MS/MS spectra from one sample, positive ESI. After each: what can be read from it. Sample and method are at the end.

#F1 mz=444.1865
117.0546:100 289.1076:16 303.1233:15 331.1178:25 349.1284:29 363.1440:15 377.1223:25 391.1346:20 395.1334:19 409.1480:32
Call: Ion C20H30NO10+, likely [M+NH4]+ of C20H26O10; structure open. tR 319 s.
Fragment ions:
  m/z 409.1480 C20H25O9+ (H2O + NH3 lost)
  m/z 395.1334 C19H23O9+ (CH7NO lost)
  m/z 377.1223 C19H21O8+ (CH9NO2 lost)
  m/z 363.1440 C19H23O7+ (CH7NO3 lost)
  m/z 349.1284 C18H21O7+ (C2H9NO3 lost)
  m/z 331.1178 C18H19O6+
  m/z 303.1233 C17H19O5+
  m/z 117.0546 C5H9O3+

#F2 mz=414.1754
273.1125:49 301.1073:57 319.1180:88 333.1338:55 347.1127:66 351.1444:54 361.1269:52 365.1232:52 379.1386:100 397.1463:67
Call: Ion C19H28NO9+, likely [M+NH4]+ of C19H24O9; structure open. tR 329 s.
Fragment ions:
  m/z 379.1386 C19H23O8+ (H2O + NH3 lost)
  m/z 365.1232 C18H21O8+ (CH7NO lost)
  m/z 351.1444 C18H23O7+ (CH5NO2 lost)
  m/z 347.1127 C18H19O7+ (CH9NO2 lost)
  m/z 333.1338 C18H21O6+ (CH7NO3 lost)
  m/z 319.1180 C17H19O6+ (C2H9NO3 lost)
  m/z 301.1073 C17H17O5+
  m/z 273.1125 C16H17O4+

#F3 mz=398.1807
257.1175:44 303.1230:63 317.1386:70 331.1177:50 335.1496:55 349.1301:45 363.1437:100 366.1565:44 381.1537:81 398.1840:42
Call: The ion is C19H28NO8+. tR 328 s.
Fragment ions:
  m/z 398.1840 C19H28NO8+ precursor
  m/z 381.1537 C19H25O8+ (NH3 lost)
  m/z 363.1437 C19H23O7+ (H2O + NH3 lost)
  m/z 335.1496 C18H23O6+ (CH5NO2 lost)
  m/z 331.1177 C18H19O6+ (CH9NO2 lost)
  m/z 317.1386 C18H21O5+ (CH7NO3 lost)
  m/z 303.1230 C17H19O5+ (C2H9NO3 lost)
  m/z 257.1175 C16H17O3+

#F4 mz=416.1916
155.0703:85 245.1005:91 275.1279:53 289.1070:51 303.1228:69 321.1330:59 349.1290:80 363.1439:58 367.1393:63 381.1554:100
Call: Ion C19H30NO9+, likely [M+NH4]+ of C19H26O9; structure open. tR 335 s.
Fragment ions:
  m/z 381.1554 C19H25O8+ (H2O + NH3 lost)
  m/z 367.1393 C18H23O8+ (CH7NO lost)
  m/z 363.1439 C19H23O7+ (2 H2O + NH3 lost)
  m/z 349.1290 C18H21O7+ (CH9NO2 lost)
  m/z 321.1330 C17H21O6+ (C2H9NO3 lost)
  m/z 303.1228 C17H19O5+
  m/z 289.1070 C16H17O5+
  m/z 275.1279 C16H19O4+
  m/z 155.0703 C8H11O3+

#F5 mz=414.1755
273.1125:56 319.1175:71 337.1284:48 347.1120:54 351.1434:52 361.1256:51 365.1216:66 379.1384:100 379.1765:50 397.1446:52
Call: The ion is C19H28NO9+. tR 335 s.
Fragment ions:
  m/z 379.1384 C19H23O8+ (H2O + NH3 lost)
  m/z 351.1434 C18H23O7+ (CH5NO2 lost)
  m/z 347.1120 C18H19O7+ (CH9NO2 lost)
  m/z 337.1284 C17H21O7+ (C2H7NO2 lost)
  m/z 319.1175 C17H19O6+ (C2H9NO3 lost)
  m/z 273.1125 C16H17O4+

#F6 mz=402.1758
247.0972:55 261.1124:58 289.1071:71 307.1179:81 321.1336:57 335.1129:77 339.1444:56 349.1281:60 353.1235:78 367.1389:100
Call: Ion C18H28NO9+, likely [M+NH4]+ of C18H24O9; structure open. tR 328 s.
Fragment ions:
  m/z 367.1389 C18H23O8+ (H2O + NH3 lost)
  m/z 353.1235 C17H21O8+ (CH7NO lost)
  m/z 349.1281 C18H21O7+ (2 H2O + NH3 lost)
  m/z 339.1444 C17H23O7+ (CH5NO2 lost)
  m/z 335.1129 C17H19O7+ (CH9NO2 lost)
  m/z 321.1336 C17H21O6+ (CH7NO3 lost)
  m/z 307.1179 C16H19O6+ (C2H9NO3 lost)
  m/z 289.1071 C16H17O5+
  m/z 261.1124 C15H17O4+

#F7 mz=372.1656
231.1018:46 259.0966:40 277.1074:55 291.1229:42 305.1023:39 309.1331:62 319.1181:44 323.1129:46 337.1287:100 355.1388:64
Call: Ion C17H26NO8+, likely [M+NH4]+ of C17H22O8; structure open. tR 306 s.
Fragment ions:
  m/z 355.1388 C17H23O8+ (NH3 lost)
  m/z 337.1287 C17H21O7+ (H2O + NH3 lost)
  m/z 323.1129 C16H19O7+ (CH7NO lost)
  m/z 319.1181 C17H19O6+ (2 H2O + NH3 lost)
  m/z 309.1331 C16H21O6+ (CH5NO2 lost)
  m/z 305.1023 C16H17O6+ (CH9NO2 lost)
  m/z 291.1229 C16H19O5+ (CH7NO3 lost)
  m/z 277.1074 C15H17O5+ (C2H9NO3 lost)
  m/z 259.0966 C15H15O4+
  m/z 231.1018 C14H15O3+

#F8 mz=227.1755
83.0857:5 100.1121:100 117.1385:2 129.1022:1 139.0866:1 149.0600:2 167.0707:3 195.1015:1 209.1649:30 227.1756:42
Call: The ion is C12H23N2O2+. tR 348 s.
Fragment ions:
  m/z 227.1756 C12H23N2O2+ precursor
  m/z 209.1649 C12H21N2O+ (H2O lost)
  m/z 100.1121 C6H14N+
  m/z 83.0857 C6H11+

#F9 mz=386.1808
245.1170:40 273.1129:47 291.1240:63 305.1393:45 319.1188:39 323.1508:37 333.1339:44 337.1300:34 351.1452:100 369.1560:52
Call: Ion C18H28NO8+, likely [M+NH4]+ of C18H24O8; structure open. tR 320 s.
Fragment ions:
  m/z 351.1452 C18H23O7+ (H2O + NH3 lost)
  m/z 333.1339 C18H21O6+ (2 H2O + NH3 lost)
  m/z 319.1188 C17H19O6+ (CH9NO2 lost)
  m/z 305.1393 C17H21O5+ (CH7NO3 lost)
  m/z 273.1129 C16H17O4+
  m/z 245.1170 C15H17O3+

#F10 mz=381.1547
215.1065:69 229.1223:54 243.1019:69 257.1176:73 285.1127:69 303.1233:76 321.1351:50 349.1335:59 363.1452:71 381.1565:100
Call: The ion is C19H25O8+. tR 337 s.
Fragment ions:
  m/z 381.1565 C19H25O8+ precursor
  m/z 363.1452 C19H23O7+ (H2O lost)
  m/z 303.1233 C17H19O5+ (C2H6O3 lost)
  m/z 285.1127 C17H17O4+ (C2H8O4 lost)
  m/z 257.1176 C16H17O3+
  m/z 243.1019 C15H15O3+
  m/z 229.1223 C15H17O2+
  m/z 215.1065 C14H15O2+

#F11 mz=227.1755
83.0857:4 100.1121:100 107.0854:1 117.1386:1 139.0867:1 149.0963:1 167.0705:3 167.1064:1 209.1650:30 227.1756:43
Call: The ion is C12H23N2O2+. tR 324 s.
Fragment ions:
  m/z 227.1756 C12H23N2O2+ precursor
  m/z 209.1650 C12H21N2O+ (H2O lost)
  m/z 100.1121 C6H14N+
  m/z 83.0857 C6H11+

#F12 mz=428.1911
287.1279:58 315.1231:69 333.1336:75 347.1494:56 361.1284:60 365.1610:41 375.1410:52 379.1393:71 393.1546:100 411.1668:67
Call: Ion C20H30NO9+, likely [M+NH4]+ of C20H26O9; structure open. tR 338 s.
Fragment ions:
  m/z 393.1546 C20H25O8+ (H2O + NH3 lost)
  m/z 379.1393 C19H23O8+ (CH7NO lost)
  m/z 365.1610 C19H25O7+ (CH5NO2 lost)
  m/z 361.1284 C19H21O7+ (CH9NO2 lost)
  m/z 347.1494 C19H23O6+ (CH7NO3 lost)
  m/z 333.1336 C18H21O6+ (C2H9NO3 lost)
  m/z 315.1231 C18H19O5+
  m/z 287.1279 C17H19O4+

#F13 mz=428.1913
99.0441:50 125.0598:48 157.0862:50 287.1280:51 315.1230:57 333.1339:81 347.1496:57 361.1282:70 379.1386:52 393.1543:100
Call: Ion C20H30NO9+, likely [M+NH4]+ of C20H26O9; structure open. tR 345 s.
Fragment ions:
  m/z 393.1543 C20H25O8+ (H2O + NH3 lost)
  m/z 379.1386 C19H23O8+ (CH7NO lost)
  m/z 361.1282 C19H21O7+ (CH9NO2 lost)
  m/z 347.1496 C19H23O6+ (CH7NO3 lost)
  m/z 333.1339 C18H21O6+ (C2H9NO3 lost)
  m/z 315.1230 C18H19O5+
  m/z 287.1280 C17H19O4+
  m/z 157.0862 C8H13O3+
  m/z 125.0598 C7H9O2+
  m/z 99.0441 C5H7O2+

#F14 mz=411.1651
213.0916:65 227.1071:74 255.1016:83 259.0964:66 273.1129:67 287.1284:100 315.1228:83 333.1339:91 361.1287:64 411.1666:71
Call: Ion C20H27O9+, likely [M+H]+ of C20H26O9; structure open. tR 346 s.
Fragment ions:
  m/z 411.1666 C20H27O9+ precursor
  m/z 361.1287 C19H21O7+ (CH6O2 lost)
  m/z 333.1339 C18H21O6+ (C2H6O3 lost)
  m/z 315.1228 C18H19O5+ (C2H8O4 lost)
  m/z 287.1284 C17H19O4+
  m/z 273.1129 C16H17O4+
  m/z 259.0964 C15H15O4+
  m/z 227.1071 C15H15O2+
  m/z 213.0916 C14H13O2+

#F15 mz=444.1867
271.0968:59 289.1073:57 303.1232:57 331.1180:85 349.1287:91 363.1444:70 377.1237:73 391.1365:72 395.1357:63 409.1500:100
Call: Ion C20H30NO10+, likely [M+NH4]+ of C20H26O10; structure open. tR 306 s.
Fragment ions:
  m/z 409.1500 C20H25O9+ (H2O + NH3 lost)
  m/z 377.1237 C19H21O8+ (CH9NO2 lost)
  m/z 363.1444 C19H23O7+ (CH7NO3 lost)
  m/z 349.1287 C18H21O7+ (C2H9NO3 lost)
  m/z 331.1180 C18H19O6+
  m/z 303.1232 C17H19O5+

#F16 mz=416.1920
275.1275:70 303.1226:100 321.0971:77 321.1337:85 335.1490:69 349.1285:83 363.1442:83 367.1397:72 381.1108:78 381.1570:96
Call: Ion C19H30NO9+, likely [M+NH4]+ of C19H26O9; structure open. tR 310 s.
Fragment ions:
  m/z 367.1397 C18H23O8+ (CH7NO lost)
  m/z 363.1442 C19H23O7+ (2 H2O + NH3 lost)
  m/z 349.1285 C18H21O7+ (CH9NO2 lost)
  m/z 335.1490 C18H23O6+ (CH7NO3 lost)
  m/z 321.1337 C17H21O6+ (C2H9NO3 lost)
  m/z 321.0971 C16H17O7+ (C3H13NO2 lost)
  m/z 303.1226 C17H19O5+
  m/z 275.1275 C16H19O4+

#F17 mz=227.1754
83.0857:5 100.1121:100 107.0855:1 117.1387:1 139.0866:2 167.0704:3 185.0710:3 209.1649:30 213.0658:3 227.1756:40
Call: The ion is C12H23N2O2+. tR 336 s.
Fragment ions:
  m/z 227.1756 C12H23N2O2+ precursor
  m/z 209.1649 C12H21N2O+ (H2O lost)
  m/z 100.1121 C6H14N+
  m/z 83.0857 C6H11+

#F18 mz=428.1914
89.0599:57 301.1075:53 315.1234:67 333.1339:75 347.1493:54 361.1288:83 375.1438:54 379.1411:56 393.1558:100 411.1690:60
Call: The ion is C20H30NO9+. tR 320 s.
Fragment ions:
  m/z 393.1558 C20H25O8+ (H2O + NH3 lost)
  m/z 375.1438 C20H23O7+ (2 H2O + NH3 lost)
  m/z 361.1288 C19H21O7+ (CH9NO2 lost)
  m/z 347.1493 C19H23O6+ (CH7NO3 lost)
  m/z 333.1339 C18H21O6+ (C2H9NO3 lost)
  m/z 315.1234 C18H19O5+
  m/z 301.1075 C17H17O5+
  m/z 89.0599 C4H9O2+

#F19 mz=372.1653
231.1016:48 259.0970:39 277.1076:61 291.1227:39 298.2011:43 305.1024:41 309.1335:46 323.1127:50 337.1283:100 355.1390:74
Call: The ion is C17H26NO8+. tR 322 s.
Fragment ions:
  m/z 355.1390 C17H23O8+ (NH3 lost)
  m/z 337.1283 C17H21O7+ (H2O + NH3 lost)
  m/z 323.1127 C16H19O7+ (CH7NO lost)
  m/z 309.1335 C16H21O6+ (CH5NO2 lost)
  m/z 305.1024 C16H17O6+ (CH9NO2 lost)
  m/z 291.1227 C16H19O5+ (CH7NO3 lost)
  m/z 277.1076 C15H17O5+ (C2H9NO3 lost)
  m/z 259.0970 C15H15O4+
  m/z 231.1016 C14H15O3+

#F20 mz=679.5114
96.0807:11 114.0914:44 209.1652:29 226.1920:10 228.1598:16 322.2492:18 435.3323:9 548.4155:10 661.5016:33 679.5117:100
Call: The ion is C36H67N6O6+. Likely class: Lactams. tR 314 s.
Fragment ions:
  m/z 679.5117 C36H67N6O6+ precursor
  m/z 661.5016 C36H65N6O5+ (H2O lost)
  m/z 548.4155 C30H54N5O4+
  m/z 435.3323 C24H43N4O3+
  m/z 322.2492 C18H32N3O2+
  m/z 228.1598 C12H22NO3+
  m/z 226.1920 C12H24N3O+
  m/z 209.1652 C12H21N2O+
  m/z 114.0914 C6H12NO+
  m/z 96.0807 C6H10N+

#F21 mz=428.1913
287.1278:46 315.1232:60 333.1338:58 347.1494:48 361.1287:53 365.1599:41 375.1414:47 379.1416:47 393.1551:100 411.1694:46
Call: Ion C20H30NO9+, likely [M+NH4]+ of C20H26O9; structure open. tR 326 s.
Fragment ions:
  m/z 393.1551 C20H25O8+ (H2O + NH3 lost)
  m/z 365.1599 C19H25O7+ (CH5NO2 lost)
  m/z 361.1287 C19H21O7+ (CH9NO2 lost)
  m/z 347.1494 C19H23O6+ (CH7NO3 lost)
  m/z 333.1338 C18H21O6+ (C2H9NO3 lost)
  m/z 315.1232 C18H19O5+
  m/z 287.1278 C17H19O4+

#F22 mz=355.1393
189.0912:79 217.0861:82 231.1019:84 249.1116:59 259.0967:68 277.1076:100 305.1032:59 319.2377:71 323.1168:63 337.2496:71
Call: The ion is C17H23O8+. tR 304 s.
Fragment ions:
  m/z 305.1032 C16H17O6+ (CH6O2 lost)
  m/z 277.1076 C15H17O5+ (C2H6O3 lost)
  m/z 259.0967 C15H15O4+ (C2H8O4 lost)
  m/z 249.1116 C14H17O4+
  m/z 231.1019 C14H15O3+
  m/z 217.0861 C13H13O3+
  m/z 189.0912 C12H13O2+

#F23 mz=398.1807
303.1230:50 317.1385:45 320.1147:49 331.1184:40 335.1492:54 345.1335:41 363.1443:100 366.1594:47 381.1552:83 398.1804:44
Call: Ion C19H28NO8+, likely [M+NH4]+ of C19H24O8; structure open. tR 313 s.
Fragment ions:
  m/z 398.1804 C19H28NO8+ precursor
  m/z 381.1552 C19H25O8+ (NH3 lost)
  m/z 363.1443 C19H23O7+ (H2O + NH3 lost)
  m/z 345.1335 C19H21O6+ (2 H2O + NH3 lost)
  m/z 335.1492 C18H23O6+ (CH5NO2 lost)
  m/z 331.1184 C18H19O6+ (CH9NO2 lost)
  m/z 317.1385 C18H21O5+ (CH7NO3 lost)
  m/z 303.1230 C17H19O5+ (C2H9NO3 lost)

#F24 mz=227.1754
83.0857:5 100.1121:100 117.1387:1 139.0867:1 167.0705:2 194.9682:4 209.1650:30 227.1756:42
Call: The ion is C12H23N2O2+. tR 318 s.
Fragment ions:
  m/z 227.1756 C12H23N2O2+ precursor
  m/z 209.1650 C12H21N2O+ (H2O lost)
  m/z 100.1121 C6H14N+
  m/z 83.0857 C6H11+

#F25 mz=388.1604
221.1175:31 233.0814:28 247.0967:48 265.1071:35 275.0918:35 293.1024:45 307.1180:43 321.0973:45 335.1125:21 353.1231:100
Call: Ion C17H26NO9+, likely [M+NH4]+ of C17H22O9; structure open. Likely class: Prenol lipids. tR 308 s.
Fragment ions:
  m/z 353.1231 C17H21O8+ (H2O + NH3 lost)
  m/z 335.1125 C17H19O7+ (2 H2O + NH3 lost)
  m/z 321.0973 C16H17O7+ (CH9NO2 lost)
  m/z 307.1180 C16H19O6+ (CH7NO3 lost)
  m/z 293.1024 C15H17O6+ (C2H9NO3 lost)
  m/z 275.0918 C15H15O5+
  m/z 265.1071 C14H17O5+
  m/z 247.0967 C14H15O4+
  m/z 221.1175 C13H17O3+

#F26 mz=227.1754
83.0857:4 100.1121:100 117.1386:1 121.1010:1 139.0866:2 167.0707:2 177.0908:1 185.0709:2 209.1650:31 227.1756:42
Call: The ion is C12H23N2O2+. tR 330 s.
Fragment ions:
  m/z 227.1756 C12H23N2O2+ precursor
  m/z 209.1650 C12H21N2O+ (H2O lost)
  m/z 100.1121 C6H14N+

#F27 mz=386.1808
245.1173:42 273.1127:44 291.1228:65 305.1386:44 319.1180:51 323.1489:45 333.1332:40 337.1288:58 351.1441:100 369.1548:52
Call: Ion C18H28NO8+, likely [M+NH4]+ of C18H24O8; structure open. tR 338 s.
Fragment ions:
  m/z 369.1548 C18H25O8+ (NH3 lost)
  m/z 351.1441 C18H23O7+ (H2O + NH3 lost)
  m/z 337.1288 C17H21O7+ (CH7NO lost)
  m/z 333.1332 C18H21O6+ (2 H2O + NH3 lost)
  m/z 323.1489 C17H23O6+ (CH5NO2 lost)
  m/z 319.1180 C17H19O6+ (CH9NO2 lost)
  m/z 305.1386 C17H21O5+ (CH7NO3 lost)
  m/z 291.1228 C16H19O5+ (C2H9NO3 lost)
  m/z 273.1127 C16H17O4+
  m/z 245.1173 C15H17O3+

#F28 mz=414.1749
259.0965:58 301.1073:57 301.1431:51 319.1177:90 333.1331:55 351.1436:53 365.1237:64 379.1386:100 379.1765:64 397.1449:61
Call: The ion is C19H28NO9+. tR 341 s.
Fragment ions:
  m/z 379.1386 C19H23O8+ (H2O + NH3 lost)
  m/z 365.1237 C18H21O8+ (CH7NO lost)
  m/z 351.1436 C18H23O7+ (CH5NO2 lost)
  m/z 333.1331 C18H21O6+ (CH7NO3 lost)
  m/z 319.1177 C17H19O6+ (C2H9NO3 lost)
  m/z 301.1431 C18H21O4+
  m/z 301.1073 C17H17O5+

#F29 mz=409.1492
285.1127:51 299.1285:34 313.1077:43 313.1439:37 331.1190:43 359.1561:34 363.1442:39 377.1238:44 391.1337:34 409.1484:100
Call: Ion C20H25O9+, likely [M+H]+ of C20H24O9; structure open. tR 315 s.
Fragment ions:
  m/z 409.1484 C20H25O9+ precursor
  m/z 377.1238 C19H21O8+ (CH4O lost)
  m/z 363.1442 C19H23O7+ (CH2O2 lost)
  m/z 331.1190 C18H19O6+ (C2H6O3 lost)
  m/z 313.1439 C19H21O4+ (CH4O5 lost)
  m/z 313.1077 C18H17O5+ (C2H8O4 lost)
  m/z 299.1285 C18H19O4+
  m/z 285.1127 C17H17O4+

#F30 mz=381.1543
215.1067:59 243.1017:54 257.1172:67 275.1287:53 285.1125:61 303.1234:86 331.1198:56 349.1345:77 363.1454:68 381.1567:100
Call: Ion C19H25O8+, likely [M+H]+ of C19H24O8; structure open. tR 331 s.
Fragment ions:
  m/z 381.1567 C19H25O8+ precursor
  m/z 363.1454 C19H23O7+ (H2O lost)
  m/z 303.1234 C17H19O5+ (C2H6O3 lost)
  m/z 285.1125 C17H17O4+ (C2H8O4 lost)
  m/z 275.1287 C16H19O4+
  m/z 257.1172 C16H17O3+
  m/z 243.1017 C15H15O3+
  m/z 215.1067 C14H15O2+

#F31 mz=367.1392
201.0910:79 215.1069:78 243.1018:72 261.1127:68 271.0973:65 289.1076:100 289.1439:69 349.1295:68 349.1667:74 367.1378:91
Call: The ion is C18H23O8+. tR 328 s.
Fragment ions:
  m/z 367.1378 C18H23O8+ precursor
  m/z 349.1295 C18H21O7+ (H2O lost)
  m/z 289.1439 C17H21O4+ (CH2O4 lost)
  m/z 289.1076 C16H17O5+ (C2H6O3 lost)
  m/z 271.0973 C16H15O4+ (C2H8O4 lost)
  m/z 261.1127 C15H17O4+
  m/z 243.1018 C15H15O3+
  m/z 215.1069 C14H15O2+
  m/z 201.0910 C13H13O2+

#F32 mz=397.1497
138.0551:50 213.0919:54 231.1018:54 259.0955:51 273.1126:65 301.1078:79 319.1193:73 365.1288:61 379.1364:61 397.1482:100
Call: Ion C19H25O9+, likely [M+H]+ of C19H24O9; structure open. tR 303 s.
Fragment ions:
  m/z 397.1482 C19H25O9+ precursor
  m/z 301.1078 C17H17O5+ (C2H8O4 lost)
  m/z 273.1126 C16H17O4+
  m/z 231.1018 C14H15O3+
  m/z 213.0919 C14H13O2+

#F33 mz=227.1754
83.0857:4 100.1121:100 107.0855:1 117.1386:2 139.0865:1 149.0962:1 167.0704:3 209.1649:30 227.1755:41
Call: The ion is C12H23N2O2+. tR 342 s.
Fragment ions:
  m/z 227.1755 C12H23N2O2+ precursor
  m/z 209.1649 C12H21N2O+ (H2O lost)
  m/z 100.1121 C6H14N+
  m/z 83.0857 C6H11+

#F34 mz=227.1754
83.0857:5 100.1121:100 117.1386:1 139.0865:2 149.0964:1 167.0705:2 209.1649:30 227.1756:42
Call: The ion is C12H23N2O2+. tR 312 s.
Fragment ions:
  m/z 227.1756 C12H23N2O2+ precursor
  m/z 209.1649 C12H21N2O+ (H2O lost)
  m/z 100.1121 C6H14N+
  m/z 83.0857 C6H11+

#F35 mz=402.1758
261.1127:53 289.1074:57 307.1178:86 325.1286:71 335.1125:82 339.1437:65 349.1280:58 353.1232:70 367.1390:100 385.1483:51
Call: Ion C18H28NO9+, likely [M+NH4]+ of C18H24O9; structure open. tR 321 s.
Fragment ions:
  m/z 385.1483 C18H25O9+ (NH3 lost)
  m/z 367.1390 C18H23O8+ (H2O + NH3 lost)
  m/z 353.1232 C17H21O8+ (CH7NO lost)
  m/z 349.1280 C18H21O7+ (2 H2O + NH3 lost)
  m/z 339.1437 C17H23O7+ (CH5NO2 lost)
  m/z 335.1125 C17H19O7+ (CH9NO2 lost)
  m/z 325.1286 C16H21O7+ (C2H7NO2 lost)
  m/z 307.1178 C16H19O6+ (C2H9NO3 lost)
  m/z 289.1074 C16H17O5+
  m/z 261.1127 C15H17O4+

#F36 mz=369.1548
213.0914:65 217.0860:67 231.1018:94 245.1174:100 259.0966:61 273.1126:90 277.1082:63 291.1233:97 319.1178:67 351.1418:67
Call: The ion is C18H25O8+. tR 346 s.
Fragment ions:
  m/z 319.1178 C17H19O6+ (CH6O2 lost)
  m/z 291.1233 C16H19O5+ (C2H6O3 lost)
  m/z 277.1082 C15H17O5+ (C3H8O3 lost)
  m/z 273.1126 C16H17O4+ (C2H8O4 lost)
  m/z 259.0966 C15H15O4+
  m/z 245.1174 C15H17O3+
  m/z 231.1018 C14H15O3+
  m/z 217.0860 C13H13O3+

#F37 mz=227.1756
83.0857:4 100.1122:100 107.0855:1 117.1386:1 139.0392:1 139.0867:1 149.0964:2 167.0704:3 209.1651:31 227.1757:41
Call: The ion is C12H23N2O2+. tR 305 s.
Fragment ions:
  m/z 227.1757 C12H23N2O2+ precursor
  m/z 209.1651 C12H21N2O+ (H2O lost)
  m/z 100.1122 C6H14N+
  m/z 83.0857 C6H11+

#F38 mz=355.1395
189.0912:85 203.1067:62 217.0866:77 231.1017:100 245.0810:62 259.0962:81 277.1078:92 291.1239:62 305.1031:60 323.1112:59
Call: The ion is C17H23O8+. tR 309 s.
Fragment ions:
  m/z 305.1031 C16H17O6+ (CH6O2 lost)
  m/z 291.1239 C16H19O5+ (CH2O2 + H2O lost)
  m/z 277.1078 C15H17O5+ (C2H6O3 lost)
  m/z 259.0962 C15H15O4+ (C2H8O4 lost)
  m/z 245.0810 C14H13O4+
  m/z 231.1017 C14H15O3+
  m/z 217.0866 C13H13O3+
  m/z 203.1067 C13H15O2+
  m/z 189.0912 C12H13O2+

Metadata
Source given for the study: environmental samples
MS platform: Q Exactive
Method: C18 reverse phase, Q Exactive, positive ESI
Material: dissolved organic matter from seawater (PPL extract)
Extract: solid phase extraction (PPL), methanol
Project: Lab ETNP 2017 and 2018
Accession: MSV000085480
